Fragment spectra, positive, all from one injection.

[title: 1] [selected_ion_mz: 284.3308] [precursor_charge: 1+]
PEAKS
1. [284.3302,9999] = C19H42N+ precursor
2. [114.1279,2527] = C7H16N+
3. [186.2214,2510] = C12H28N+ loss of C7H14
4. [184.2058,759] = C12H26N+
5. [233.8997,642]
6. [261.8944,601]
7. [99.0819,521]
8. [187.2277,380]
9. [238.8819,285]
10. [243.1392,273]
Call: Composition C19H42N+; not identified further. Class: Organonitrogen compounds. Elutes at 585 s.

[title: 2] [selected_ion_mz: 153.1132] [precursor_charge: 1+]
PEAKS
1. [112.0872,9999] = C5H10N3+ loss of C2H3N
2. [153.1132,7880] = C7H13N4+ precursor
3. [111.0918,5053] = C6H11N2+ loss of CH2N2
4. [136.0868,4069] = C7H10N3+ loss of NH3
5. [110.0716,3444] = C5H8N3+ loss of C2H5N
6. [111.0799,2903]
7. [95.0608,2614] = C5H7N2+ loss of C2H6N2
8. [109.0763,1737] = C6H9N2+ loss of CH4N2
9. [85.0765,1496] = C4H9N2+ loss of C3H4N2
10. [97.0764,1476] = C5H9N2+ loss of C2H4N2
Call: Composition C7H13N4+; not identified further. Elutes at 588 s.

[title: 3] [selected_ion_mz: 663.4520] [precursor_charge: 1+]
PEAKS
1. [495.2651,9999] = C30H40O4P+
2. [439.2028,5849] = C26H32O4P+
3. [551.3286,5541] = C34H48O4P+
4. [383.1400,4599] = C22H24O4P+
5. [496.2690,3647]
6. [607.3906,3166] = C38H56O4P+ loss of C4H8
7. [227.2000,3139]
8. [327.0773,2602] = C18H16O4P+
9. [552.3304,2225]
10. [440.2067,1863]
Call: Tris(2,4-di-tert-butylphenyl)phosphate, C42H63O4P, [M+H]+, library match (level 2). SMILES CC(C)(C)c1ccc(OP(=O)(Oc2ccc(C(C)(C)C)cc2C(C)(C)C)Oc2ccc(C(C)(C)C)cc2C(C)(C)C)c(C(C)(C)C)c1. (Organic acids and derivatives > Organic phosphoric acids and derivatives). Elutes at 588 s.

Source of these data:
Instrument: Q Exactive
Preparation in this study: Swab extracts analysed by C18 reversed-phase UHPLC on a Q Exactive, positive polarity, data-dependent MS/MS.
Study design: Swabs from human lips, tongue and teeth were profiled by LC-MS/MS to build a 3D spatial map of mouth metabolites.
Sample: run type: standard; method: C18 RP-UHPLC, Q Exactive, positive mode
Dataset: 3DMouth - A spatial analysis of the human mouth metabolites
